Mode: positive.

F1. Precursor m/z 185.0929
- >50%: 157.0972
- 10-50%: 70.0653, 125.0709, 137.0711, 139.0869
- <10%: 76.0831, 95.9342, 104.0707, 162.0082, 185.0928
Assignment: Ion C8H13N2O3+, likely [M+H]+ of C8H12N2O3; structure open. Confidence 0.76. Observed at 1.5 min.
Ranked candidates for C8H12N2O3 [M+H]+: 0.38 O=C1NC(CO)C(=O)N2CCCC12; 0.04 O=C1C(CO)NC(=O)N2CCCC12; 0.03 S,R,R-cyclo(Ala, OHPro), CC1N=C(O)C2CC(O)CN2C1=O; 0.55 other

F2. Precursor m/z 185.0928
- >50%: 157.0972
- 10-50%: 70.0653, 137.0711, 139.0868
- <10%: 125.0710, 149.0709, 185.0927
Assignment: Ion C8H13N2O3+, likely [M+H]+ of C8H12N2O3; structure open. Confidence 0.78. Observed at 1.6 min.
Ranked candidates for C8H12N2O3 [M+H]+: 0.38 O=C1NC(CO)C(=O)N2CCCC12; 0.04 O=C1C(CO)NC(=O)N2CCCC12; 0.03 S,R,R-cyclo(Ala, OHPro), CC1N=C(O)C2CC(O)CN2C1=O; 0.55 other

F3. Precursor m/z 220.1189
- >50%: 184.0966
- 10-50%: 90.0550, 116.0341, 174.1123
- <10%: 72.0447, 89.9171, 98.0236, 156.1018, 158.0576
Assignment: Neutral formula C9H17NO5 ([M+H]+); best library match pantothenic acid, SMILES CC(C)(CO)C(O)C(=O)NCCC(=O)O. Observed at 2.1 min.

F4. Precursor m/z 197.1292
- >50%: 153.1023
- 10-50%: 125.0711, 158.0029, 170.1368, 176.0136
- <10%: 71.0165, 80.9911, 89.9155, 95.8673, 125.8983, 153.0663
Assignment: The ion is C10H17N2O2+. Confidence 0.98. Observed at 3.9 min.

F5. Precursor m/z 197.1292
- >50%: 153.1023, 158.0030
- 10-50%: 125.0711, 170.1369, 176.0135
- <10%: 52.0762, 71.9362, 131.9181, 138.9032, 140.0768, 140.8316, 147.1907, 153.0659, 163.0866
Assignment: The ion is C10H17N2O2+. Confidence 0.98. Observed at 3.9 min.

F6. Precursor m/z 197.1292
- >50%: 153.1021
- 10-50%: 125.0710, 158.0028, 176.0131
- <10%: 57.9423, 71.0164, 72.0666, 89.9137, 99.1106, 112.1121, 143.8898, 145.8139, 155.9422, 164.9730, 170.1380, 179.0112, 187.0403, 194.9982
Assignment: The ion is C10H17N2O2+. Confidence 0.98. Observed at 4.8 min.

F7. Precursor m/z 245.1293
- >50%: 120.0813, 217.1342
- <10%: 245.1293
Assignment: cyclo(L-Phe-D-Pro), O=C1NC(Cc2ccccc2)C(=O)N2CCCC12 or a close isomer (C14H16N2O2, [M+H]+). Confidence 0.95. Observed at 7.0 min.
Ranked candidates for C14H16N2O2 [M+H]+: 0.95 cyclo(L-Phe-D-Pro), O=C1NC(Cc2ccccc2)C(=O)N2CCCC12; 0.05 other

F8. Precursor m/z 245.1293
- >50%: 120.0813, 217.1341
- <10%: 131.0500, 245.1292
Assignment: The ion is C14H17N2O2+. Class: Carboxylic acids and derivatives. Confidence 1.00. Observed at 7.0 min.

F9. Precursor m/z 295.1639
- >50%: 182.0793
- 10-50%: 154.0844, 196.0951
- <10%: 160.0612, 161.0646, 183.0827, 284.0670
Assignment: Ion C13H24N2NaO4+, likely [M+Na]+ of C13H24N2O4; structure open. Class: Carboxylic acids and derivatives. Confidence 0.93. Observed at 7.2 min.

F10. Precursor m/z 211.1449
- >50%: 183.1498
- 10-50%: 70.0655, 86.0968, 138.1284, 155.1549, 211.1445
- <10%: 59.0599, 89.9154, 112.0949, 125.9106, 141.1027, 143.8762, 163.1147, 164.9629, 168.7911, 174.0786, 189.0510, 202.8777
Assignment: The ion is C11H19N2O2+. Class: Carboxylic acids and derivatives. Confidence 1.00. Observed at 7.3 min.
Ranked candidates for C11H18N2O2 [M+H]+: 0.19 Cyclo(proline-leucine), CC(C)CC1NC(=O)C2CCCN2C1=O; 0.81 other

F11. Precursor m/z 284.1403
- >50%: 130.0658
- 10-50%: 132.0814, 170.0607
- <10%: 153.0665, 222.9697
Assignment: Formula C16H17N3O2, ion [M+H]+. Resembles cyclo(L-Trp-L-Pro) (O=C1NC(Cc2c[nH]c3ccccc23)C(=O)N2CCCC12) but not peak for peak; possibly an isomer. Observed at 8.0 min.

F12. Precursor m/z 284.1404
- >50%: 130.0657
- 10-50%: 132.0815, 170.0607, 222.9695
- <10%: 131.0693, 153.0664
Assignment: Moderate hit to cyclo(L-Trp-L-Pro), O=C1NC(Cc2c[nH]c3ccccc23)C(=O)N2CCCC12; C16H17N3O2 as [M+H]+. The formula is firmer than the structure. Observed at 8.1 min.

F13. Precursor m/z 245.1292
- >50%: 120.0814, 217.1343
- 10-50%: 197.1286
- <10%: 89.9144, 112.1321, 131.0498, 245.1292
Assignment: The ion is C14H17N2O2+. Confidence 1.00. Observed at 8.3 min.

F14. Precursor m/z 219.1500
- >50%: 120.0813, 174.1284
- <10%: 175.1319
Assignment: The ion is C13H19N2O+. Confidence 1.00. Observed at 9.1 min.
Ranked candidates: 0.14 3-benzyl-6,6-dimethylpiperazin-2-one, CC1(C)CNC(Cc2ccccc2)C(=O)N1 as [M+H]+; 0.04 2-[(2-hydroxy-2-phenylethyl)amino]-3-methylbutanamide, CC(C)C(NCC(O)c1ccccc1)C(N)=O as [M+H-H2O]+; 0.82 other

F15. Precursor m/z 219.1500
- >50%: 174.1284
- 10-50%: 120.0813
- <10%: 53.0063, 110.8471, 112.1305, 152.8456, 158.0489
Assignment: Ion C13H19N2O+, likely [M+H]+ of C13H18N2O; structure open. Confidence 0.92. Observed at 9.2 min.

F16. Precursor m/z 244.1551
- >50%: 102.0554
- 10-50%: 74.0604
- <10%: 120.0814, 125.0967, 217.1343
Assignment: The ion is C12H22NO4+. Confidence 1.00. Observed at 9.6 min.

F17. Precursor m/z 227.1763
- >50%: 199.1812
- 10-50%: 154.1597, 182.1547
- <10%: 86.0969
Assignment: Ion C12H23N2O2+, likely [M+H]+ of C12H22N2O2; structure open. Confidence 0.99. Observed at 9.7 min.
Ranked candidates for C12H22N2O2 [M+H]+: 0.28 Cyclo(L-leucyl-leucyl), CC(C)CC1NC(=O)C(CC(C)C)NC1=O; 0.14 Cyclo-(Leu-Ile), CCC(C)C1N=C(O)C(CC(C)C)N=C1O; 0.07 cyclo(L-isoleucyl-isoleucyl), CCC(C)C1NC(=O)C(C(C)CC)NC1=O; 0.51 other

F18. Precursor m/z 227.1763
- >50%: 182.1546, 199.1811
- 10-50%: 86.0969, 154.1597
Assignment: Ion C12H23N2O2+, likely [M+H]+ of C12H22N2O2; structure open. Confidence 0.99. Observed at 9.8 min.
Ranked candidates for C12H22N2O2 [M+H]+: 0.28 Cyclo(L-leucyl-leucyl), CC(C)CC1NC(=O)C(CC(C)C)NC1=O; 0.14 Cyclo-(Leu-Ile), CCC(C)C1N=C(O)C(CC(C)C)N=C1O; 0.07 cyclo(L-isoleucyl-isoleucyl), CCC(C)C1NC(=O)C(C(C)CC)NC1=O; 0.51 other

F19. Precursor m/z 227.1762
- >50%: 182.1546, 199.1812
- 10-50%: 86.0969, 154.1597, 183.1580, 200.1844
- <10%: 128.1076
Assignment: Ion C12H23N2O2+, likely [M+H]+ of C12H22N2O2; structure open. Confidence 0.99. Observed at 9.9 min.
Ranked candidates for C12H22N2O2 [M+H]+: 0.28 Cyclo(L-leucyl-leucyl), CC(C)CC1NC(=O)C(CC(C)C)NC1=O; 0.14 Cyclo-(Leu-Ile), CCC(C)C1N=C(O)C(CC(C)C)N=C1O; 0.07 cyclo(L-isoleucyl-isoleucyl), CCC(C)C1NC(=O)C(C(C)CC)NC1=O; 0.51 other

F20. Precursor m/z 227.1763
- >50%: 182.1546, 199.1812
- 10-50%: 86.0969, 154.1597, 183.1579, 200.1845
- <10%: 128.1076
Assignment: Ion C12H23N2O2+, likely [M+H]+ of C12H22N2O2; structure open. Confidence 0.99. Observed at 9.9 min.
Ranked candidates for C12H22N2O2 [M+H]+: 0.28 Cyclo(L-leucyl-leucyl), CC(C)CC1NC(=O)C(CC(C)C)NC1=O; 0.14 Cyclo-(Leu-Ile), CCC(C)C1N=C(O)C(CC(C)C)N=C1O; 0.07 cyclo(L-isoleucyl-isoleucyl), CCC(C)C1NC(=O)C(C(C)CC)NC1=O; 0.51 other

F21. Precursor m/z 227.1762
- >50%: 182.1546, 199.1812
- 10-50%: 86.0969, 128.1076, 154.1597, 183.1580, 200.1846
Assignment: Ion C12H23N2O2+, likely [M+H]+ of C12H22N2O2; structure open. Confidence 0.99. Observed at 10.0 min.
Ranked candidates for C12H22N2O2 [M+H]+: 0.28 Cyclo(L-leucyl-leucyl), CC(C)CC1NC(=O)C(CC(C)C)NC1=O; 0.14 Cyclo-(Leu-Ile), CCC(C)C1N=C(O)C(CC(C)C)N=C1O; 0.07 cyclo(L-isoleucyl-isoleucyl), CCC(C)C1NC(=O)C(C(C)CC)NC1=O; 0.51 other

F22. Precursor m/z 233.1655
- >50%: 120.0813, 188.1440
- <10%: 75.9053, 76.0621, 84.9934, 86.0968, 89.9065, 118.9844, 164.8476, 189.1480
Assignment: The ion is C14H21N2O+. Confidence 0.99. Observed at 10.5 min.

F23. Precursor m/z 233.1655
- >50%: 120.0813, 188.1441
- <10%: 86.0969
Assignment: The ion is C14H21N2O+. Confidence 0.99. Observed at 10.5 min.

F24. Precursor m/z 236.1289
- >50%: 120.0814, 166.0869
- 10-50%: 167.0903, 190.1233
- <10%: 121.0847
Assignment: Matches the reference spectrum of Phe-C4:0. Formula C13H17NO3, ion [M+H]+, structure CCCC(=O)NC(Cc1ccccc1)C(=O)O. Stereochemistry is not determined. Observed at 10.8 min.

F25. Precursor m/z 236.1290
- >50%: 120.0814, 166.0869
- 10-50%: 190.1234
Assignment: Tentative composition C13H18NO3+. Confidence 0.81. Observed at 10.8 min.
Ranked candidates for C13H17NO3 [M+H]+: 0.29 2-(2-methylpropanoylamino)-3-phenylpropanoic acid, CC(C)C(=O)NC(Cc1ccccc1)C(=O)O; 0.16 Phe-C4:0, CCCC(=O)NC(Cc1ccccc1)C(=O)O; 0.55 other

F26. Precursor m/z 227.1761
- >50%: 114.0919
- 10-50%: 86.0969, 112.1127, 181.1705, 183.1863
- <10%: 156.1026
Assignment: Tentative composition C12H23N2O2+. Confidence 0.87. Observed at 11.3 min.

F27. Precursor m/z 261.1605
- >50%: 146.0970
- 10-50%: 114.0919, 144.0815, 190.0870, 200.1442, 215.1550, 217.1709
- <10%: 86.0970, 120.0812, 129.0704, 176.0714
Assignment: The ion is best explained as C15H21N2O2+. Observed at 12.3 min.

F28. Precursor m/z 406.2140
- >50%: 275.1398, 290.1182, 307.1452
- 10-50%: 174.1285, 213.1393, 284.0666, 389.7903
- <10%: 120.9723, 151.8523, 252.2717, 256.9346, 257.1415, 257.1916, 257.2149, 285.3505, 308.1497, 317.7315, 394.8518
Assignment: Ion C24H28N3O3+, likely [M+H]+ of C24H27N3O3; structure open. Confidence 0.91. Observed at 14.6 min.
Ranked candidates for C24H27N3O3 [M+H]+: 0.16 CC(C)C(NC(=O)C1Cc2c([nH]c3ccccc23)C(Cc2ccccc2)N1)C(=O)O (in silico); 0.03 CC(C)C1NC(C(=O)NC(Cc2ccccc2)C(=O)O)Cc2c1[nH]c1ccccc21 (in silico); 0.81 other

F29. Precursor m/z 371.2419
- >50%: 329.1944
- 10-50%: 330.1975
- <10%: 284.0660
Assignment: Ion C18H36NaO6+, likely [M+Na]+ of C18H36O6; structure open. Confidence 0.96. Observed at 15.8 min.

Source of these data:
Organism or sample type: Pseudonocardia
Study design: Actinobacteria isolated from ancient polar environments were cultured and their extracts profiled by LC-MS to assess specialized metabolite potential. Each isolate has two runs, and the study compares metabolite profiles across isolates and taxa.
Strain: KRD179
Project: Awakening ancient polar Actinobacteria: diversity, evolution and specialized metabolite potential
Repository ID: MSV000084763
